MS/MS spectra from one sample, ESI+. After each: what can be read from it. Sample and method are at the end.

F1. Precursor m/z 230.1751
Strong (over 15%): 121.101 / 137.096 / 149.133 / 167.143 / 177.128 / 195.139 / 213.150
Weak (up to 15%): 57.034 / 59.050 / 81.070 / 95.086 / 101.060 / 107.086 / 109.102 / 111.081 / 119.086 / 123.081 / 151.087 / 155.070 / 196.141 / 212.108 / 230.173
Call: Fragments: 195.139 C12H19O2+, 177.128 C12H17O+, 167.143 C11H19O+, 149.133 C11H17+, 137.096 C9H13O+, 121.101 C9H13+. C12H24NO3+; most likely C12H20O3 as [M+NH4]+. No structure assigned. Likely class: Lactones. Estimated probability 0.93. RT = 3.8 min

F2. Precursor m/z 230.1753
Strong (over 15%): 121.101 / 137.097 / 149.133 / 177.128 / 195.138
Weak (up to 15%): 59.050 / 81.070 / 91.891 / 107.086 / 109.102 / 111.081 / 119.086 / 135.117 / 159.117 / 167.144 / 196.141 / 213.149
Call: Main product ions: 195.138 C12H19O2+, 177.128 C12H17O+, 149.133 C11H17+, 137.097 C9H13O+, 121.101 C9H13+, 119.086 C9H11+. C12H24NO3+; most likely C12H20O3 as [M+NH4]+. No structure assigned. Likely class: Lactones. Estimated probability 0.96. RT = 3.7 min

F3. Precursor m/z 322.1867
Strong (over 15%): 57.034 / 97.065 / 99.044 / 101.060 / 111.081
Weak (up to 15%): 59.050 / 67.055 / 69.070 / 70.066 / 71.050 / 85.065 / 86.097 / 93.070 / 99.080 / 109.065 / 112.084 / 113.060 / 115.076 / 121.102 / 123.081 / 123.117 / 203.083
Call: Fragment formulas: 111.081 C7H11O+, 99.044 C5H7O2+, 97.065 C6H9O+, 57.034 C3H5O+. C14H28NO7+; most likely C14H24O7 as [M+NH4]+. No structure assigned. Estimated probability 0.91. RT = 3.7 min

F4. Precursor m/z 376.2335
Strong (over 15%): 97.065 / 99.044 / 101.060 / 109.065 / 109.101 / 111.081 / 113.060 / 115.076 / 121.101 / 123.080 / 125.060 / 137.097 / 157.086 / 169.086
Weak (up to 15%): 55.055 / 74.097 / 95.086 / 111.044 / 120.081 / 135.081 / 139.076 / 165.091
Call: C18H34NO7+; most likely C18H30O7 as [M+NH4]+. No structure assigned. Estimated probability 0.94. RT = 3.6 min

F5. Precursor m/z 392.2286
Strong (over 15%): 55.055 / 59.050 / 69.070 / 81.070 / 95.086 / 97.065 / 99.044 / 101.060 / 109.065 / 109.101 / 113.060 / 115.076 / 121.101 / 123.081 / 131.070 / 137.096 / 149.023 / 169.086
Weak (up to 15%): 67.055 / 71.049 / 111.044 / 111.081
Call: Peaks explained: 123.081 C8H11O+, 113.060 C6H9O2+, 109.065 C7H9O+, 101.060 C5H9O2+, 99.044 C5H7O2+, 97.065 C6H9O+. C18H34NO8+; most likely C18H30O8 as [M+NH4]+. No structure assigned. Estimated probability 0.95. RT = 3.7 min.
Candidates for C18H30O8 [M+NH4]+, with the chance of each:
- 0.07 CC(OCC1CO1)C(OCC1CO1)C(OCC1CO1)C(C)OCC1CO1
- 0.04 C(OCC(COCC1CO1)C(COCC1CO1)COCC1CO1)C1CO1
- 0.89 not listed

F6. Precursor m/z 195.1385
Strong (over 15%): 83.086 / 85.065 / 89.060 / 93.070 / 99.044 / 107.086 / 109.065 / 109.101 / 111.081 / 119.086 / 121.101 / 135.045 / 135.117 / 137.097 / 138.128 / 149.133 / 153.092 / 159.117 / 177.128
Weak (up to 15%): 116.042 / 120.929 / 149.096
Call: Assigned ions: 177.128 C12H17O+, 137.097 C9H13O+, 121.101 C9H13+, 119.086 C9H11+. Ion formula C12H19O2+; adduct and structure open. Estimated probability 1.00. RT = 3.7 min

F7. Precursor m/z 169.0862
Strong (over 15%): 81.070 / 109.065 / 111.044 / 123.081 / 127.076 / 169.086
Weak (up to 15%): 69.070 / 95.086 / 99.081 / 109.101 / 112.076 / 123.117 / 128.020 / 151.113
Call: Ion formula C9H13O3+; adduct and structure open. Estimated probability 1.00. RT = 3.8 min

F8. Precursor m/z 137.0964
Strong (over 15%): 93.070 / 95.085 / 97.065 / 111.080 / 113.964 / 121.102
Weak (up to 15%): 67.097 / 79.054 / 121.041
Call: Ion formula C9H13O+; adduct and structure open. Estimated probability 1.00. RT = 3.7 min

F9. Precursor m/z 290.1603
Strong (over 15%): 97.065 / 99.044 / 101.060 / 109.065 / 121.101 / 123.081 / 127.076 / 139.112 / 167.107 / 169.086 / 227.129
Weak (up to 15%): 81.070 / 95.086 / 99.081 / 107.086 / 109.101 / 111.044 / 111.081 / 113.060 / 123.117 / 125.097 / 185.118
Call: Ion formula C13H24NO6+; adduct and structure open. Estimated probability 0.98. RT = 3.7 min

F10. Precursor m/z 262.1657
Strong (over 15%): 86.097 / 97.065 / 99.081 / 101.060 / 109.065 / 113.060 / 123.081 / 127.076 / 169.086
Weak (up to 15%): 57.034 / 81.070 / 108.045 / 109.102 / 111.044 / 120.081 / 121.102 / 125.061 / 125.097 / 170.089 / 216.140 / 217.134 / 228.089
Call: Peaks explained: 169.086 C9H13O3+, 127.076 C7H11O2+, 123.081 C8H11O+, 109.065 C7H9O+, 101.060 C5H9O2+, 99.081 C6H11O+. Ion formula C12H24NO5+; adduct and structure open. Estimated probability 1.00. RT = 3.7 min

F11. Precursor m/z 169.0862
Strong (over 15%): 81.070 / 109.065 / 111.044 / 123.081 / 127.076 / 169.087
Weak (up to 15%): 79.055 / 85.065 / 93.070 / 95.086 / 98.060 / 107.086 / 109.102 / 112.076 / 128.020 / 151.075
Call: Assigned ions: 151.075 C9H11O2+, 127.076 C7H11O2+, 123.081 C8H11O+, 111.044 C6H7O2+, 109.065 C7H9O+, 81.070 C6H9+. Ion formula C9H13O3+; adduct and structure open. Estimated probability 1.00. RT = 3.7 min

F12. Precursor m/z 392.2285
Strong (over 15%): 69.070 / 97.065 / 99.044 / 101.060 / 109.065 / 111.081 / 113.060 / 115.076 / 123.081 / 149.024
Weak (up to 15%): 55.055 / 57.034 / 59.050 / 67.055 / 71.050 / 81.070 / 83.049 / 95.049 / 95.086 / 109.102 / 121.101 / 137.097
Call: C18H34NO8+; most likely C18H30O8 as [M+NH4]+. No structure assigned. Estimated probability 0.96. RT = 3.6 min.
Candidates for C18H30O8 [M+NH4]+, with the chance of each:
- 0.07 CC(OCC1CO1)C(OCC1CO1)C(OCC1CO1)C(C)OCC1CO1
- 0.04 C(OCC(COCC1CO1)C(COCC1CO1)COCC1CO1)C1CO1
- 0.89 not listed

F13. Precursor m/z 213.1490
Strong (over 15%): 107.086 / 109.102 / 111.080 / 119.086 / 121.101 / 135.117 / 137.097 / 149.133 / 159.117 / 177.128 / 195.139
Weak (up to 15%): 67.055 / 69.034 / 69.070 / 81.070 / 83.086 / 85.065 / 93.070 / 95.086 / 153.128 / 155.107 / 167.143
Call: Assigned ions: 195.139 C12H19O2+, 177.128 C12H17O+, 149.133 C11H17+, 137.097 C9H13O+, 121.101 C9H13+, 109.102 C8H13+. C12H21O3+; most likely C12H20O3 as [M+H]+. No structure assigned. Estimated probability 0.93. RT = 3.7 min

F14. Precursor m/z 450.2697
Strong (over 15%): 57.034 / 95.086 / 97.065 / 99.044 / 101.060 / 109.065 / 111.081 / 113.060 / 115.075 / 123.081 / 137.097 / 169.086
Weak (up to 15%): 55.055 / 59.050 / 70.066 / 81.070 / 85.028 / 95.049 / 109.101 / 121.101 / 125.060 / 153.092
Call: C21H40NO9+; most likely C21H36O9 as [M+NH4]+. No structure assigned. Estimated probability 0.96. RT = 3.8 min

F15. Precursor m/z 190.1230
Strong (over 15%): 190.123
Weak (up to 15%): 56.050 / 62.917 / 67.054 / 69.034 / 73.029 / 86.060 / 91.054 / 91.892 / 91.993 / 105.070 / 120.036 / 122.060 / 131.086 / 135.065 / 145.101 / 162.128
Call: Ion formula C12H16NO+; adduct and structure open. Estimated probability 0.98. RT = 3.6 min

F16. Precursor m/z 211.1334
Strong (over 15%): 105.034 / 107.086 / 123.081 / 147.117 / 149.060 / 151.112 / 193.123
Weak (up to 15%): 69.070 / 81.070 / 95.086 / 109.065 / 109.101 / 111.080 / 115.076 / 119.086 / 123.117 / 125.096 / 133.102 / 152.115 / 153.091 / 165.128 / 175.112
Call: Ion formula C12H19O3+; adduct and structure open. Estimated probability 1.00. RT = 3.8 min

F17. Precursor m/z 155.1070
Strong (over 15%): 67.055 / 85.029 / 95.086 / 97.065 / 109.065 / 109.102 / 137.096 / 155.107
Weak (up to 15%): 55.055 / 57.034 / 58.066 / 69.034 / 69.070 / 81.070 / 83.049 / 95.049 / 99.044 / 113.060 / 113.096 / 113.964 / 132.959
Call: C9H15O2+; most likely C9H14O2 as [M+H]+. No structure assigned. Estimated probability 0.87. RT = 3.7 min

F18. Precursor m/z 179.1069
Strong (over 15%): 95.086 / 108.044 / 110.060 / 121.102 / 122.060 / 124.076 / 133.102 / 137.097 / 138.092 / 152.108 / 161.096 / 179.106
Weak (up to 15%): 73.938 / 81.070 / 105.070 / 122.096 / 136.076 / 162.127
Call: Ion formula C11H15O2+; adduct and structure open. Estimated probability 0.99. RT = 3.8 min.
Candidates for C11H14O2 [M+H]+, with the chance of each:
- 0.10 CC12CCC(=O)C=C1CCCC2=O
- 0.03 1,3a-dimethyl-3,5,6,7-tetrahydroindene-2,4-dione, CC1=C2CCCC(=O)C2(C)CC1=O
- 0.03 3-methyladamantane-2,4-dione, CC12CC3CC(CC(C3)C1=O)C2=O
- 0.84 not listed

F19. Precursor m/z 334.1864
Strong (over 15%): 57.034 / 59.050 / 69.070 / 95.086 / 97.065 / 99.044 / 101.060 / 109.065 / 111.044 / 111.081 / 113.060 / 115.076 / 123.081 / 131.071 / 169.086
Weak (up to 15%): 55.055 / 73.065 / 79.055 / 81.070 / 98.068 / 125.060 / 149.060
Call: Main product ions: 101.060 C5H9O2+, 97.065 C6H9O+. Ion formula C15H28NO7+; adduct and structure open. Estimated probability 0.98. RT = 3.7 min

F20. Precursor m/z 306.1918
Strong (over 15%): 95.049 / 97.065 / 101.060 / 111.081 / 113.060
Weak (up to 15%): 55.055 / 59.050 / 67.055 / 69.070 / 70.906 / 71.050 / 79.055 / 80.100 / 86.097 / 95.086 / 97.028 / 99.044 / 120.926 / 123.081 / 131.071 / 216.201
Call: C14H28NO6+; most likely C14H24O6 as [M+NH4]+. No structure assigned. Estimated probability 0.93. RT = 3.6 min

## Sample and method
Organism: Homo sapiens
Mass spectrometer: Q Exactive
Preparation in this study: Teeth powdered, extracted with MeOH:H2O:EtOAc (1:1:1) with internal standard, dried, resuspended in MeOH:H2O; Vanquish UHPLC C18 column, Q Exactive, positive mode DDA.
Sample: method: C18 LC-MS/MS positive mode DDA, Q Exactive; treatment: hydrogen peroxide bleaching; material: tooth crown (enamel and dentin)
Data set: phase 3 300 human teeth samples
